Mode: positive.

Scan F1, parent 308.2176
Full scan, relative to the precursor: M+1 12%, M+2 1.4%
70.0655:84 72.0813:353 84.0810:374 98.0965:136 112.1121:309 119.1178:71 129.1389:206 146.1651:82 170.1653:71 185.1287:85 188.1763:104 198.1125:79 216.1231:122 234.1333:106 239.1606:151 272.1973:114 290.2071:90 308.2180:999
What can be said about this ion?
Likely formula C13H29N3O5 ([M+H]+, ion C13H30N3O5+). RT = 0.6 min Energy setting: 30.
Peak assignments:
  m/z 70.0655 C4H8N+
  m/z 72.0813 C4H10N+
  m/z 84.0810 C5H10N+
  m/z 98.0965 C6H12N+
  m/z 112.1121 C7H14N+ loss of C6H16N2O5
  m/z 119.1178 C5H15N2O+ loss of C8H15NO4
  m/z 129.1389 C7H17N2+ loss of C6H13NO5
  m/z 146.1651 C7H20N3+ loss of C6H10O5
  m/z 170.1653 C9H20N3+ loss of C4H10O5
  m/z 188.1763 C9H22N3O+ loss of C4H8O4
  m/z 198.1125 C10H16NO3+ loss of C3H14N2O2
  m/z 216.1231 C10H18NO4+ loss of C3H12N2O
  m/z 234.1333 C10H20NO5+ loss of C3H10N2
  m/z 239.1606 C9H23N2O5+ loss of C4H7N
  m/z 272.1973 C13H26N3O3+ loss of 2 H2O
  m/z 290.2071 C13H28N3O4+ loss of H2O
  m/z 308.2180 C13H30N3O5+ (precursor)

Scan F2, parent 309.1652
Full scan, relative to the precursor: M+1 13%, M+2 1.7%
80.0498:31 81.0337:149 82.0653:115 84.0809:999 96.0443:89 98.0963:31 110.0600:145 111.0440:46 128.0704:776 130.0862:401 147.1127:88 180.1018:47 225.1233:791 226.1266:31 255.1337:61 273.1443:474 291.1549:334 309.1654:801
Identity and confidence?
Neutral formula C12H24N2O7 ([M+H]+); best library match fructosyl-lysine, SMILES OC(C(O)CO)C(O)C(=O)CNCCCCC(N)C(=O)O. Isomers are not excluded. RT = 0.7 min Energy setting: 30.
Peak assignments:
  m/z 80.0498 C5H6N+
  m/z 81.0337 C5H5O+
  m/z 82.0653 C5H8N+
  m/z 84.0809 C5H10N+
  m/z 96.0443 C5H6NO+
  m/z 98.0963 C6H12N+
  m/z 110.0600 C6H8NO+ loss of C6H17NO6
  m/z 111.0440 C6H7O2+ loss of C6H18N2O5
  m/z 128.0704 C6H10NO2+ loss of C6H15NO5
  m/z 130.0862 C6H12NO2+ loss of C6H13NO5
  m/z 147.1127 C6H15N2O2+ loss of C6H10O5
  m/z 180.1018 C10H14NO2+ loss of C2H11NO5
  m/z 225.1233 C11H17N2O3+ loss of CH8O4
  m/z 255.1337 C12H19N2O4+ loss of 3 H2O
  m/z 273.1443 C12H21N2O5+ loss of 2 H2O
  m/z 291.1549 C12H23N2O6+ loss of H2O
  m/z 309.1654 C12H25N2O7+ (precursor)

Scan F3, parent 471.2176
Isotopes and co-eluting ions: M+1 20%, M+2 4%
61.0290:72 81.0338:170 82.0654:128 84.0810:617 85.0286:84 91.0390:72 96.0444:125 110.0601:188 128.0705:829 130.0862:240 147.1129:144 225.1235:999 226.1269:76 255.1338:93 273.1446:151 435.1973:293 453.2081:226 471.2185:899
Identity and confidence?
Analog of fructosyl-lysine (NC(CCCCNCC(=O)C(O)C(O)C(O)CO)C(=O)O); mass difference +162.0528, +C6H10O5. Formula C18H34N2O12, [M+H]+. The link is tentative. RT = 0.7 min Energy setting: 30.
Peak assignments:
  m/z 81.0338 C5H5O+
  m/z 82.0654 C5H8N+
  m/z 84.0810 C5H10N+
  m/z 85.0286 C4H5O2+
  m/z 96.0444 C5H6NO+
  m/z 110.0601 C6H8NO+
  m/z 128.0705 C6H10NO2+
  m/z 130.0862 C6H12NO2+
  m/z 147.1129 C6H15N2O2+
  m/z 225.1235 C11H17N2O3+
  m/z 255.1338 C12H19N2O4+
  m/z 273.1446 C12H21N2O5+ loss of C6H14O7
  m/z 435.1973 C18H31N2O10+ loss of 2 H2O
  m/z 453.2081 C18H33N2O11+ loss of H2O
  m/z 471.2185 C18H35N2O12+ (precursor)

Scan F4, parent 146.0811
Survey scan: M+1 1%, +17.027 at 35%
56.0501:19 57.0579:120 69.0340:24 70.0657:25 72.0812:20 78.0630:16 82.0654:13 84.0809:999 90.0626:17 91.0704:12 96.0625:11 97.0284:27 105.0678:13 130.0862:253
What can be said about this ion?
Ion formula C6H12NO3+; adduct and structure open. RT = 0.7 min Energy setting: 30.
Peak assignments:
  m/z 84.0809 C5H10N+ loss of CH2O3

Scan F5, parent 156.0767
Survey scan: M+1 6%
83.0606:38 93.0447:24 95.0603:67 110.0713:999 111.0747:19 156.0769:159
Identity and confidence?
Ion formula C6H10N3O2+; adduct and structure open. Likely class: Carboxylic acids and derivatives. RT = 0.7 min Energy setting: 30.
Peak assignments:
  m/z 95.0603 C5H7N2+ loss of CH3NO2
  m/z 110.0713 C5H8N3+ loss of CH2O2
  m/z 156.0769 C6H10N3O2+ (precursor)

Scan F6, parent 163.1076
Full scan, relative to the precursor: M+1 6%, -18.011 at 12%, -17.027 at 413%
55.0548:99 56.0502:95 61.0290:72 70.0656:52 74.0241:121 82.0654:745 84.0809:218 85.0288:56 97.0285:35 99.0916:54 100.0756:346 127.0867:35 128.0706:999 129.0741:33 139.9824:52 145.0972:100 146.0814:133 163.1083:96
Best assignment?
Neutral formula C6H14N2O3 ([M+H]+); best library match 5-hydroxylysine, SMILES NCC(O)CCC(N)C(=O)O. Class: Organic acids and derivatives > Carboxylic acids and derivatives. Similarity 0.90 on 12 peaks. RT = 0.7 min Energy setting: 30.
Peak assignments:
  m/z 55.0548 C4H7+ loss of C2H8N2O3
  m/z 56.0502 C3H6N+ loss of C3H9NO3
  m/z 70.0656 C4H8N+ loss of C2H7NO3
  m/z 74.0241 C2H4NO2+ loss of C4H11NO
  m/z 82.0654 C5H8N+ loss of CH7NO3
  m/z 84.0809 C5H10N+ loss of CH5NO3
  m/z 85.0288 C4H5O2+ loss of C2H10N2O
  m/z 99.0916 C5H11N2+ loss of CH2O2 + H2O
  m/z 100.0756 C5H10NO+ loss of CH5NO2
  m/z 127.0867 C6H11N2O+ loss of 2 H2O
  m/z 128.0706 C6H10NO2+ loss of H2O + NH3
  m/z 145.0972 C6H13N2O2+ loss of H2O
  m/z 146.0814 C6H12NO3+ loss of NH3
  m/z 163.1083 C6H15N2O3+ (precursor)

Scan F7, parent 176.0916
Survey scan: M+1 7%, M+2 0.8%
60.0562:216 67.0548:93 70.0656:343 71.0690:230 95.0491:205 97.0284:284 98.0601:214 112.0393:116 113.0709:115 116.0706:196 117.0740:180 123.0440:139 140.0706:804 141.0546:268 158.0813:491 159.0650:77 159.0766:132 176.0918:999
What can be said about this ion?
Likely formula C7H13NO4 ([M+H]+, ion C7H14NO4+). RT = 0.8 min Energy setting: 30.
Structure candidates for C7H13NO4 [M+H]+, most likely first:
  Calistegin B2, OC1C2CCC(O)(N2)C(O)C1O 8%
  2-[(2S,4S,5S)-5-amino-4-hydroxyoxan-2-yl]acetic acid, NC1COC(CC(=O)O)CC1O 4%
  other 88%
Peak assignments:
  m/z 67.0548 C5H7+ loss of C2H7NO4
  m/z 70.0656 C4H8N+ loss of C3H6O4
  m/z 95.0491 C6H7O+ loss of CH7NO3
  m/z 97.0284 C5H5O2+ loss of C2H9NO2
  m/z 98.0601 C5H8NO+ loss of C2H6O3
  m/z 112.0393 C5H6NO2+ loss of C2H8O2
  m/z 116.0706 C5H10NO2+ loss of C2H4O2
  m/z 123.0440 C7H7O2+ loss of 2 H2O + NH3
  m/z 140.0706 C7H10NO2+ loss of 2 H2O
  m/z 141.0546 C7H9O3+ loss of H2O + NH3
  m/z 158.0813 C7H12NO3+ loss of H2O
  m/z 159.0650 C7H11O4+ loss of NH3
  m/z 176.0918 C7H14NO4+ (precursor)

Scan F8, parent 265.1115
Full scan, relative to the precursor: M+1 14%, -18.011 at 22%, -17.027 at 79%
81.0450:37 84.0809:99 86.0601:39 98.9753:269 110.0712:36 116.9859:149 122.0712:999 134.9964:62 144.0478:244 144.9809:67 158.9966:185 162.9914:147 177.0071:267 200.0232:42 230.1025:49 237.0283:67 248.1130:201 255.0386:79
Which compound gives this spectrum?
Ion formula C12H17N4OS+; adduct and structure open. Likely class: Diazines. RT = 0.8 min Energy setting: 30.
Peak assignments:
  m/z 84.0809 C5H10N+ loss of C7H7N3OS
  m/z 122.0712 C6H8N3+ loss of C6H9NOS
  m/z 144.0478 C6H10NOS+ loss of C6H7N3

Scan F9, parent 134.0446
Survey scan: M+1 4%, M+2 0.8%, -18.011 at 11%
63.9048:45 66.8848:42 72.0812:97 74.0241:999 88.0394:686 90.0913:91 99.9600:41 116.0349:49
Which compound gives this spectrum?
C4H7NO4, seen as [M+H]+; assigned to Aspartic acid, NC(CC(=O)O)C(=O)O. Likely class: Carboxylic acids and derivatives. RT = 0.8 min Energy setting: 30.
Structure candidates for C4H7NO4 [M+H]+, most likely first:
  Aspartic acid, NC(CC(=O)O)C(=O)O 96%
  other 4%
Peak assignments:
  m/z 74.0241 C2H4NO2+ loss of C2H4O2
  m/z 88.0394 C3H6NO2+ loss of CH2O2
  m/z 116.0349 C4H6NO3+ loss of H2O

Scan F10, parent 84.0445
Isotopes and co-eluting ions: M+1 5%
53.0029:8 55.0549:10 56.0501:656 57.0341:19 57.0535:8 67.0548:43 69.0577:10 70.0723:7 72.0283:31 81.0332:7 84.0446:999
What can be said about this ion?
Ion formula C4H6NO+; adduct and structure open. Possibly formed in the source. RT = 0.8 min Energy setting: 30.
Peak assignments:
  m/z 56.0501 C3H6N+ loss of CO
  m/z 84.0446 C4H6NO+ (precursor)

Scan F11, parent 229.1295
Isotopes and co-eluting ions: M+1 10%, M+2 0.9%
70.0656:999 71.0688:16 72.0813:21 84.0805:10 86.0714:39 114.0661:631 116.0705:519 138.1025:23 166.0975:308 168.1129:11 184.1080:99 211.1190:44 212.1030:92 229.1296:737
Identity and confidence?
Neutral formula C9H16N4O3 ([M+H]+); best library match N(delta)-(5-Methyl-4-oxo-2-imidazolin-2-yl)ornithine, SMILES CC1N=C(NCCCC(N)C(=O)O)NC1=O. Could also be Cc1[nH]c(NCCCC(N)C(=O)O)nc1O. (Organic acids and derivatives > Carboxylic acids and derivatives). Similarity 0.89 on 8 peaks. RT = 0.8 min Energy setting: 30.
Peak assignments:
  m/z 70.0656 C4H8N+ loss of C5H9N3O3
  m/z 86.0714 C3H8N3+ loss of C6H9NO3
  m/z 114.0661 C4H8N3O+ loss of C5H9NO2
  m/z 116.0705 C5H10NO2+ loss of C4H7N3O
  m/z 166.0975 C8H12N3O+ loss of CH5NO2
  m/z 184.1080 C8H14N3O2+ loss of CH3NO
  m/z 211.1190 C9H15N4O2+ loss of H2O
  m/z 212.1030 C9H14N3O3+ loss of NH3
  m/z 229.1296 C9H17N4O3+ (precursor)

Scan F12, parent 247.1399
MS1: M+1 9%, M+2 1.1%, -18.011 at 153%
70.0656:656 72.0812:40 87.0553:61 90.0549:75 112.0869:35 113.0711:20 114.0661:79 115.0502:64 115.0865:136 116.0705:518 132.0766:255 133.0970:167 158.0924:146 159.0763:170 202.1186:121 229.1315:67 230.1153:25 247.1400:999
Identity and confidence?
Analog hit: Targinine | CN=C(N)NCCCC(N)C(=O)O | [M+H]+ | delta +58.0055 | +C2H2O2. Likely C9H18N4O4, observed as [M+H]+. Treat the relationship as a lead only. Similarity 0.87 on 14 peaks. RT = 0.8 min Energy setting: 30.
Peak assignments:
  m/z 70.0656 C4H8N+ loss of C5H11N3O4
  m/z 72.0812 C4H10N+ loss of C5H9N3O4
  m/z 112.0869 C5H10N3+ loss of C4H9NO4
  m/z 115.0502 C4H7N2O2+ loss of C5H12N2O2
  m/z 115.0865 C5H11N2O+ loss of C4H8N2O3
  m/z 116.0705 C5H10NO2+ loss of C4H9N3O2
  m/z 132.0766 C4H10N3O2+ loss of C5H9NO2
  m/z 158.0924 C6H12N3O2+ loss of C3H7NO2
  m/z 202.1186 C8H16N3O3+ loss of CH3NO
  m/z 247.1400 C9H19N4O4+ (precursor)

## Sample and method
Instrument: Thermo Scientific Q Exactive Plus
